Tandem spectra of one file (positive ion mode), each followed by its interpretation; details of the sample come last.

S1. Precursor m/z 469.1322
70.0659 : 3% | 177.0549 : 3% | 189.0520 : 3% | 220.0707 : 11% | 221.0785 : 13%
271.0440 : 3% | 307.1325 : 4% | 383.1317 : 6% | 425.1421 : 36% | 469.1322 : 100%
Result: C19H26NaO12+; most likely C19H26O12 as [M+Na]+. No structure assigned. Energy setting: 27.5.
Peak formulas, by exact mass: m/z 469.1322 C19H26NaO12+ (precursor) | m/z 425.1421 C18H26NaO10+ (CO2 lost) | m/z 383.1317 C16H24NaO9+ (C3H2O3 lost) | m/z 221.0785 C10H14NaO4+ | m/z 220.0707 C10H13NaO4+• | m/z 189.0520 C9H10NaO3+ | m/z 177.0549 C10H9O3+
Chance of each structure for C19H26O12 [M+Na]+: COc1cc(CCO)cc(OC)c1OC1OC(COC(=O)CC(=O)O)C(O)C(O)C1O (in silico), p=0.07 | COCc1cc(OC)c(OC2OC(COC(=O)CC(=O)O)C(O)C(O)C2O)c(OC)c1 (in silico), p=0.03 | other, p=0.90

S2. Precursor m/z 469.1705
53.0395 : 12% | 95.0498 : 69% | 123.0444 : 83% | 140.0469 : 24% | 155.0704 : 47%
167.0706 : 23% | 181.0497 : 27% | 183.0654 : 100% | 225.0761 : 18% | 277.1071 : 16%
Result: C22H29O11+; most likely C22H28O11 as [M+H]+. No structure assigned. Energy setting: 27.5.
Peak formulas, by exact mass: m/z 277.1071 C15H17O5+ | m/z 225.0761 C11H13O5+ | m/z 183.0654 C9H11O4+ | m/z 181.0497 C9H9O4+ | m/z 167.0706 C9H11O3+ | m/z 155.0704 C8H11O3+ | m/z 140.0469 C7H8O3+• | m/z 123.0444 C7H7O2+ | m/z 95.0498 C6H7O+ | m/z 53.0395 C4H5+

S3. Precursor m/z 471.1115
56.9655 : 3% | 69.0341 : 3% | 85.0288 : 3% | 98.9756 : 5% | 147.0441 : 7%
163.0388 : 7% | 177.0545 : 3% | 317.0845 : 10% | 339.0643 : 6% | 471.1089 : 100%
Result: C17H18ClF2N8O4+ fits the precursor and fragments; [M+H]+ of C17H17ClF2N8O4. Structure not assigned. Energy setting: 27.5.
Peak formulas, by exact mass: m/z 471.1089 C17H18ClF2N8O4+ (precursor) | m/z 85.0288 C4H5O2+ | m/z 69.0341 C4H5O+

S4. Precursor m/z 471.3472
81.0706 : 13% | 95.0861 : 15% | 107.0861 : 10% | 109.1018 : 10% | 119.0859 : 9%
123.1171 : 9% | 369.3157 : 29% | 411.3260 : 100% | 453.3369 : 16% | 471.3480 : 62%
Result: Level 4: C30H47O4+. Energy setting: 27.5.
Peak formulas, by exact mass: m/z 471.3480 C30H47O4+ (precursor) | m/z 453.3369 C30H45O3+ (H2O lost) | m/z 411.3260 C28H43O2+ (C2H4O2 lost) | m/z 369.3157 C26H41O+ | m/z 123.1171 C9H15+ | m/z 119.0859 C9H11+ | m/z 109.1018 C8H13+ | m/z 107.0861 C8H11+ | m/z 95.0861 C7H11+ | m/z 81.0706 C6H9+

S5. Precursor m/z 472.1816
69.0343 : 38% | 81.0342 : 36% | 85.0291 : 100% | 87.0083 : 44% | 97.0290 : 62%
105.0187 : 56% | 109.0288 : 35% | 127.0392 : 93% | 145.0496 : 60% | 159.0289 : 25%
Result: C21H30NO11+; most likely C21H26O11 as [M+NH4]+. No structure assigned. Energy setting: 27.5.
Peak formulas, by exact mass: m/z 159.0289 C6H7O5+ | m/z 145.0496 C6H9O4+ | m/z 127.0392 C6H7O3+ | m/z 109.0288 C6H5O2+ | m/z 105.0187 C3H5O4+ | m/z 97.0290 C5H5O2+ | m/z 87.0083 C3H3O3+ | m/z 85.0291 C4H5O2+ | m/z 81.0342 C5H5O+ | m/z 69.0343 C4H5O+

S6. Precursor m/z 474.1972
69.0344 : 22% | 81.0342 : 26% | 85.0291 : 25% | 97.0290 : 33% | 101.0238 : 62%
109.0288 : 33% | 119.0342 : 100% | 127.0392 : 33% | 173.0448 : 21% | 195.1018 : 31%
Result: C21H32NO11+; most likely C21H28O11 as [M+NH4]+. No structure assigned. Energy setting: 27.5.
Peak formulas, by exact mass: m/z 195.1018 C11H15O3+ | m/z 173.0448 C7H9O5+ | m/z 127.0392 C6H7O3+ | m/z 119.0342 C4H7O4+ | m/z 109.0288 C6H5O2+ | m/z 101.0238 C4H5O3+ | m/z 97.0290 C5H5O2+ | m/z 85.0291 C4H5O2+ | m/z 81.0342 C5H5O+ | m/z 69.0344 C4H5O+

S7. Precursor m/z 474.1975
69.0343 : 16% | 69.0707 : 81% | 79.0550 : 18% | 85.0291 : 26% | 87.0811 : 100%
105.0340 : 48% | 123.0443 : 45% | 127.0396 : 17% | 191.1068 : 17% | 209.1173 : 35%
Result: C21H32NO11+; most likely C21H28O11 as [M+NH4]+. No structure assigned. Energy setting: 27.5.
Peak formulas, by exact mass: m/z 209.1173 C12H17O3+ | m/z 191.1068 C12H15O2+ | m/z 127.0396 C6H7O3+ | m/z 123.0443 C7H7O2+ | m/z 105.0340 C7H5O+ | m/z 87.0811 C5H11O+ | m/z 85.0291 C4H5O2+ | m/z 79.0550 C6H7+ | m/z 69.0707 C5H9+ | m/z 69.0343 C4H5O+

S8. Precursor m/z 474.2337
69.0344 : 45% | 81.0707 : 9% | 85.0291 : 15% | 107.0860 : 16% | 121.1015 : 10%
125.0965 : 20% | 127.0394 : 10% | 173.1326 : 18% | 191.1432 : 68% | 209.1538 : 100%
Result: C22H36NO10+; most likely C22H32O10 as [M+NH4]+. No structure assigned. Energy setting: 27.5.
Peak formulas, by exact mass: m/z 209.1538 C13H21O2+ | m/z 191.1432 C13H19O+ | m/z 173.1326 C13H17+ | m/z 127.0394 C6H7O3+ | m/z 125.0965 C8H13O+ | m/z 121.1015 C9H13+ | m/z 107.0860 C8H11+ | m/z 85.0291 C4H5O2+ | m/z 81.0707 C6H9+ | m/z 69.0344 C4H5O+

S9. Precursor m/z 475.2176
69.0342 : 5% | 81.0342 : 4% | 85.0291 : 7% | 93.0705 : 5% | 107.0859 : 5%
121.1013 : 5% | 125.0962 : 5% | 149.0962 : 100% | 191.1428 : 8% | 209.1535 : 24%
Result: Composition C22H35O11+; not identified further. Energy setting: 27.5.
Peak formulas, by exact mass: m/z 209.1535 C13H21O2+ | m/z 191.1428 C13H19O+ | m/z 149.0962 C10H13O+ | m/z 125.0962 C8H13O+ | m/z 121.1013 C9H13+ | m/z 107.0859 C8H11+ | m/z 93.0705 C7H9+ | m/z 85.0291 C4H5O2+ | m/z 81.0342 C5H5O+ | m/z 69.0342 C4H5O+

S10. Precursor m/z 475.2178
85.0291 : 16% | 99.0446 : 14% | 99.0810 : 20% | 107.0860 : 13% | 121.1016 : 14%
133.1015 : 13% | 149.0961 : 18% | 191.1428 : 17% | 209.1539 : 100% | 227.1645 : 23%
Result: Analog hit: icariside B5 | CC1=CC(=O)CC(C)(C)C1(O)CCC(C)OC1OC(CO)C(O)C(O)C1O | [M+H]+ | delta +86.0004 | +C3H2O3. So [M+H]+ of C22H34O11. The formula is firmer than the structure. Energy setting: 27.5.
Peak formulas, by exact mass: m/z 227.1645 C13H23O3+ | m/z 209.1539 C13H21O2+ | m/z 191.1428 C13H19O+ | m/z 149.0961 C10H13O+ | m/z 133.1015 C10H13+ | m/z 121.1016 C9H13+ | m/z 107.0860 C8H11+ | m/z 99.0810 C6H11O+ | m/z 85.0291 C4H5O2+

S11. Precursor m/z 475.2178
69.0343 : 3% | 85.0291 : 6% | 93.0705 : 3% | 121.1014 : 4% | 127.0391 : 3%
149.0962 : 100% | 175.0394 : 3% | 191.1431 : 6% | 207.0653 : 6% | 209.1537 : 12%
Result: Composition C22H35O11+; not identified further. Energy setting: 27.5.
Peak formulas, by exact mass: m/z 209.1537 C13H21O2+ | m/z 207.0653 C11H11O4+ | m/z 191.1431 C13H19O+ | m/z 149.0962 C10H13O+ | m/z 121.1014 C9H13+ | m/z 85.0291 C4H5O2+

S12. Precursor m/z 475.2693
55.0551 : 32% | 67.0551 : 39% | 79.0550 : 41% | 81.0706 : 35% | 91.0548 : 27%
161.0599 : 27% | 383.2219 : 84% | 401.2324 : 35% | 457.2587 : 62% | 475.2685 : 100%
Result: Composition C27H39O7+; not identified further. Energy setting: 27.5.
Peak formulas, by exact mass: m/z 475.2685 C27H39O7+ (precursor) | m/z 457.2587 C27H37O6+ (H2O lost) | m/z 401.2324 C24H33O5+ (C3H6O2 lost) | m/z 383.2219 C24H31O4+ (C3H8O3 lost) | m/z 161.0599 C10H9O2+ | m/z 91.0548 C7H7+ | m/z 81.0706 C6H9+ | m/z 79.0550 C6H7+ | m/z 67.0551 C5H7+ | m/z 55.0551 C4H7+

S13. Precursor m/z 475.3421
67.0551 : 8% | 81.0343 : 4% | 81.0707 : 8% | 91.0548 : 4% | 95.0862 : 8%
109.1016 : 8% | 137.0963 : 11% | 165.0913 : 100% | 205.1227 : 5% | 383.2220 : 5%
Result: Composition C29H47O5+; not identified further. Likely class: Prenol lipids. Energy setting: 27.5.
Peak formulas, by exact mass: m/z 205.1227 C13H17O2+ | m/z 165.0913 C10H13O2+ | m/z 137.0963 C9H13O+ | m/z 109.1016 C8H13+ | m/z 95.0862 C7H11+ | m/z 91.0548 C7H7+ | m/z 81.0707 C6H9+ | m/z 81.0343 C5H5O+ | m/z 67.0551 C5H7+

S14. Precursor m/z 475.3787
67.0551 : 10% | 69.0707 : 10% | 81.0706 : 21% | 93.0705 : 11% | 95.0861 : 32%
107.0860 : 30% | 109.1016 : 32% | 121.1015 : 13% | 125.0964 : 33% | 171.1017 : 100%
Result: Composition C30H51O4+; not identified further. Energy setting: 27.5.
Peak formulas, by exact mass: m/z 171.1017 C9H15O3+ | m/z 125.0964 C8H13O+ | m/z 121.1015 C9H13+ | m/z 109.1016 C8H13+ | m/z 107.0860 C8H11+ | m/z 95.0861 C7H11+ | m/z 93.0705 C7H9+ | m/z 81.0706 C6H9+ | m/z 69.0707 C5H9+ | m/z 67.0551 C5H7+

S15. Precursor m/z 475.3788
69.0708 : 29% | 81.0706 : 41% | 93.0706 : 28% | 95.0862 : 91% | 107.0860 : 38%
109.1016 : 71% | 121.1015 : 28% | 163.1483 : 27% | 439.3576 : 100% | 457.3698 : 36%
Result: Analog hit: Panaxadiol | CC1(C)CCCC(C)(C2CCC3(C)C2C(O)CC2C4(C)CCC(O)C(C)(C)C4CCC23C)O1 | [M+H]+ | delta +13.9793 | +O -H2. So [M+H]+ of C30H50O4. Probably CH2 oxidized to a carbonyl; the site is not known. The formula is firmer than the structure. Energy setting: 27.5.
Peak formulas, by exact mass: m/z 457.3698 C30H49O3+ (H2O lost) | m/z 439.3576 C30H47O2+ (2 H2O lost) | m/z 163.1483 C12H19+ | m/z 121.1015 C9H13+ | m/z 109.1016 C8H13+ | m/z 107.0860 C8H11+ | m/z 95.0862 C7H11+ | m/z 93.0706 C7H9+ | m/z 81.0706 C6H9+ | m/z 69.0708 C5H9+

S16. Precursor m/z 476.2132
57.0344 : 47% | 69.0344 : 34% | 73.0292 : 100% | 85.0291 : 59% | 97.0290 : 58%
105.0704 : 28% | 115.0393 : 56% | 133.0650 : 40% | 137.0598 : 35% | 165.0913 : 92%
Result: C21H34NO11+; most likely C21H30O11 as [M+NH4]+. No structure assigned. Likely class: Organooxygen compounds. Energy setting: 27.5.
Peak formulas, by exact mass: m/z 165.0913 C10H13O2+ | m/z 137.0598 C8H9O2+ | m/z 133.0650 C9H9O+ | m/z 115.0393 C5H7O3+ | m/z 105.0704 C8H9+ | m/z 97.0290 C5H5O2+ | m/z 85.0291 C4H5O2+ | m/z 73.0292 C3H5O2+ | m/z 69.0344 C4H5O+ | m/z 57.0344 C3H5O+
Chance of each structure for C21H30O11 [M+NH4]+: Gein, C=CCc1ccc(OC2OC(COC3OCC(O)C(O)C3O)C(O)C(O)C2O)c(OC)c1, p=0.44 | other, p=0.56

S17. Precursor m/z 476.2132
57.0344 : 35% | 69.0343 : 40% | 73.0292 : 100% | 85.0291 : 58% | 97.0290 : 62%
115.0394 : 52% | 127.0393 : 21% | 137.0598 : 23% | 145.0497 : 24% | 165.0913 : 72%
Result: C21H34NO11+; most likely C21H30O11 as [M+NH4]+. No structure assigned. Likely class: Organooxygen compounds. Energy setting: 27.5.
Peak formulas, by exact mass: m/z 165.0913 C10H13O2+ | m/z 145.0497 C6H9O4+ | m/z 137.0598 C8H9O2+ | m/z 127.0393 C6H7O3+ | m/z 115.0394 C5H7O3+ | m/z 97.0290 C5H5O2+ | m/z 85.0291 C4H5O2+ | m/z 73.0292 C3H5O2+ | m/z 69.0343 C4H5O+ | m/z 57.0344 C3H5O+
Chance of each structure for C21H30O11 [M+NH4]+: Gein, C=CCc1ccc(OC2OC(COC3OCC(O)C(O)C3O)C(O)C(O)C2O)c(OC)c1, p=0.44 | other, p=0.56

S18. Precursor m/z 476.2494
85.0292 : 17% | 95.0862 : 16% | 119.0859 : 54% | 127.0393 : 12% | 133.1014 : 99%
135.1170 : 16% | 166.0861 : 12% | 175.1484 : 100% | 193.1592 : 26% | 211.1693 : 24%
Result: C22H38NO10+; most likely C22H34O10 as [M+NH4]+. No structure assigned. Likely class: Prenol lipids. Energy setting: 27.5.
Peak formulas, by exact mass: m/z 211.1693 C13H23O2+ | m/z 193.1592 C13H21O+ | m/z 175.1484 C13H19+ | m/z 166.0861 C9H12NO2+ | m/z 135.1170 C10H15+ | m/z 133.1014 C10H13+ | m/z 127.0393 C6H7O3+ | m/z 119.0859 C9H11+ | m/z 95.0862 C7H11+ | m/z 85.0292 C4H5O2+

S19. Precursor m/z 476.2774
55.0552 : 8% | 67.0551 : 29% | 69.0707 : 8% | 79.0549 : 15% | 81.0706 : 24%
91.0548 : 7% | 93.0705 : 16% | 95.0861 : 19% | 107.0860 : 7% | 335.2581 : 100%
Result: lysophosphatidylethanolamine; LPE 18:3; C23H42NO7P; [M+H]+. Energy setting: 27.5.
Peak formulas, by exact mass: m/z 335.2581 C21H35O3+ | m/z 107.0860 C8H11+ | m/z 95.0861 C7H11+ | m/z 93.0705 C7H9+ | m/z 91.0548 C7H7+ | m/z 81.0706 C6H9+ | m/z 79.0549 C6H7+ | m/z 69.0707 C5H9+ | m/z 67.0551 C5H7+ | m/z 55.0552 C4H7+

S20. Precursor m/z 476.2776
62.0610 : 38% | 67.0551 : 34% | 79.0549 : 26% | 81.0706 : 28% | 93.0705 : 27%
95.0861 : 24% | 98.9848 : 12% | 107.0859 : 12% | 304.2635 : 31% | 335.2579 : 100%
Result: Lipid: LPE 18:3 (C23H42NO7P, [M+H]+). The chain is known only by its carbons and double bonds. Energy setting: 27.5.
Peak formulas, by exact mass: m/z 335.2579 C21H35O3+ | m/z 304.2635 C20H34NO+ | m/z 107.0859 C8H11+ | m/z 98.9848 H4O4P+ | m/z 95.0861 C7H11+ | m/z 93.0705 C7H9+ | m/z 81.0706 C6H9+ | m/z 79.0549 C6H7+ | m/z 67.0551 C5H7+ | m/z 62.0610 C2H8NO+

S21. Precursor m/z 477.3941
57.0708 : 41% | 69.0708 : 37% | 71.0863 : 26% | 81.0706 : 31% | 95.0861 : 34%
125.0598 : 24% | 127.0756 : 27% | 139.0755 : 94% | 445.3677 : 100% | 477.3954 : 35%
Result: Composition C30H53O4+; not identified further. Energy setting: 27.5.
Peak formulas, by exact mass: m/z 477.3954 C30H53O4+ (precursor) | m/z 445.3677 C29H49O3+ (CH4O lost) | m/z 139.0755 C8H11O2+ | m/z 127.0756 C7H11O2+ | m/z 125.0598 C7H9O2+ | m/z 95.0861 C7H11+ | m/z 81.0706 C6H9+ | m/z 71.0863 C5H11+ | m/z 69.0708 C5H9+ | m/z 57.0708 C4H9+

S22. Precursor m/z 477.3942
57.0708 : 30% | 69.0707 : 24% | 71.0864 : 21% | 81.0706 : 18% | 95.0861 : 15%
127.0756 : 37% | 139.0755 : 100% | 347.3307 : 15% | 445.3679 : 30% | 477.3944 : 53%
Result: Composition C30H53O4+; not identified further. Energy setting: 27.5.
Peak formulas, by exact mass: m/z 477.3944 C30H53O4+ (precursor) | m/z 445.3679 C29H49O3+ (CH4O lost) | m/z 347.3307 C24H43O+ | m/z 139.0755 C8H11O2+ | m/z 127.0756 C7H11O2+ | m/z 95.0861 C7H11+ | m/z 81.0706 C6H9+ | m/z 71.0864 C5H11+ | m/z 69.0707 C5H9+ | m/z 57.0708 C4H9+

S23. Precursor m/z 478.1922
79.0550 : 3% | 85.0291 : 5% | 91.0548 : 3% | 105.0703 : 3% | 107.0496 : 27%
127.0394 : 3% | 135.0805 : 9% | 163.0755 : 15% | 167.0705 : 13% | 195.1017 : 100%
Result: C20H32NO12+; most likely C20H28O12 as [M+NH4]+. No structure assigned. Energy setting: 27.5.
Peak formulas, by exact mass: m/z 195.1017 C11H15O3+ | m/z 167.0705 C9H11O3+ | m/z 163.0755 C10H11O2+ | m/z 135.0805 C9H11O+ | m/z 107.0496 C7H7O+ | m/z 85.0291 C4H5O2+

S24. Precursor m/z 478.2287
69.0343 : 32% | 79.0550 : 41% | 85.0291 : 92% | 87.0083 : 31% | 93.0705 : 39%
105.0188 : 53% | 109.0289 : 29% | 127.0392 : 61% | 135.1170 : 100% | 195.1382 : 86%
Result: C21H36NO11+; most likely C21H32O11 as [M+NH4]+. No structure assigned. Energy setting: 27.5.
Peak formulas, by exact mass: m/z 195.1382 C12H19O2+ | m/z 135.1170 C10H15+ | m/z 127.0392 C6H7O3+ | m/z 109.0289 C6H5O2+ | m/z 105.0188 C3H5O4+ | m/z 93.0705 C7H9+ | m/z 87.0083 C3H3O3+ | m/z 85.0291 C4H5O2+ | m/z 79.0550 C6H7+ | m/z 69.0343 C4H5O+
Chance of each structure for C21H32O11 [M+NH4]+: CCC=CCC1C(CC(=O)O)CCC1OC1OC(COC(=O)CC(=O)O)C(O)C(O)C1O (in silico), p=0.12 | other, p=0.88

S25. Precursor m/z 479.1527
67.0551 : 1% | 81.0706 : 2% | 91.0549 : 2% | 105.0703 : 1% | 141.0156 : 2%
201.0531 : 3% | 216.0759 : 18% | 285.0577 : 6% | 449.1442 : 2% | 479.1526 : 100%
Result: C21H28NaO11+; most likely C21H28O11 as [M+Na]+. No structure assigned. Energy setting: 27.5.
Peak formulas, by exact mass: m/z 479.1526 C21H28NaO11+ (precursor) | m/z 285.0577 C10H14NaO8+ | m/z 216.0759 C11H13NaO3+• | m/z 201.0531 C10H10NaO3+ | m/z 141.0156 C4H6NaO4+ | m/z 105.0703 C8H9+ | m/z 91.0549 C7H7+ | m/z 81.0706 C6H9+ | m/z 67.0551 C5H7+

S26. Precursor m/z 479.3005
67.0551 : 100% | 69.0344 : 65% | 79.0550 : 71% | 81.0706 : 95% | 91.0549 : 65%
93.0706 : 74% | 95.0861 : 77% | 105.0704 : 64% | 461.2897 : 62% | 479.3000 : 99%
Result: Composition C27H43O7+; not identified further. Energy setting: 27.5.
Peak formulas, by exact mass: m/z 479.3000 C27H43O7+ (precursor) | m/z 461.2897 C27H41O6+ (H2O lost) | m/z 105.0704 C8H9+ | m/z 95.0861 C7H11+ | m/z 93.0706 C7H9+ | m/z 91.0549 C7H7+ | m/z 81.0706 C6H9+ | m/z 79.0550 C6H7+ | m/z 69.0344 C4H5O+ | m/z 67.0551 C5H7+

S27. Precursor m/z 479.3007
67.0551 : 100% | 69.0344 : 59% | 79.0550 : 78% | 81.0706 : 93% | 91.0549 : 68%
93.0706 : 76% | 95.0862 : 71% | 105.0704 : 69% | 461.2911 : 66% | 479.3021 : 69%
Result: Composition C27H43O7+; not identified further. Energy setting: 27.5.
Peak formulas, by exact mass: m/z 479.3021 C27H43O7+ (precursor) | m/z 461.2911 C27H41O6+ (H2O lost) | m/z 105.0704 C8H9+ | m/z 95.0862 C7H11+ | m/z 93.0706 C7H9+ | m/z 91.0549 C7H7+ | m/z 81.0706 C6H9+ | m/z 79.0550 C6H7+ | m/z 69.0344 C4H5O+ | m/z 67.0551 C5H7+

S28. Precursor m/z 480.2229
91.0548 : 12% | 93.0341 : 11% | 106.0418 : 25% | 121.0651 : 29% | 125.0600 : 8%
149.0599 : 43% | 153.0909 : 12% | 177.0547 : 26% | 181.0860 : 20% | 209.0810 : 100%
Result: C24H34NO9+; most likely C24H30O9 as [M+NH4]+. No structure assigned. Energy setting: 27.5.
Peak formulas, by exact mass: m/z 209.0810 C11H13O4+ | m/z 181.0860 C10H13O3+ | m/z 177.0547 C10H9O3+ | m/z 153.0909 C9H13O2+ | m/z 149.0599 C9H9O2+ | m/z 125.0600 C7H9O2+ | m/z 121.0651 C8H9O+ | m/z 106.0418 C7H6O+• | m/z 93.0341 C6H5O+ | m/z 91.0548 C7H7+

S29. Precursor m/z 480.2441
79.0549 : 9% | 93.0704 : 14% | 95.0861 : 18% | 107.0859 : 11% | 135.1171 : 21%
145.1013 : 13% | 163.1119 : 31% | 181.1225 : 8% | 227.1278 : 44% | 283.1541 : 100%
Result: C21H38NO11+; most likely C21H34O11 as [M+NH4]+. No structure assigned. Energy setting: 27.5.
Peak formulas, by exact mass: m/z 283.1541 C15H23O5+ | m/z 227.1278 C12H19O4+ | m/z 181.1225 C11H17O2+ | m/z 163.1119 C11H15O+ | m/z 145.1013 C11H13+ | m/z 135.1171 C10H15+ | m/z 107.0859 C8H11+ | m/z 95.0861 C7H11+ | m/z 93.0704 C7H9+ | m/z 79.0549 C6H7+

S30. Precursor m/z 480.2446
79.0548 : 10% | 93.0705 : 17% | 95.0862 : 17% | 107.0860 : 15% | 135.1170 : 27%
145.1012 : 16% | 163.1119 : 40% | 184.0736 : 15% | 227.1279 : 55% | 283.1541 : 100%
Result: C21H38NO11+; most likely C21H34O11 as [M+NH4]+. No structure assigned. Energy setting: 27.5.
Peak formulas, by exact mass: m/z 283.1541 C15H23O5+ | m/z 227.1279 C12H19O4+ | m/z 184.0736 C9H12O4+• | m/z 163.1119 C11H15O+ | m/z 145.1012 C11H13+ | m/z 135.1170 C10H15+ | m/z 107.0860 C8H11+ | m/z 95.0862 C7H11+ | m/z 93.0705 C7H9+ | m/z 79.0548 C6H7+

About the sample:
Organism listed for the study: Phyllostachys edulis
Mass spectrometer: Q Exactive
Title: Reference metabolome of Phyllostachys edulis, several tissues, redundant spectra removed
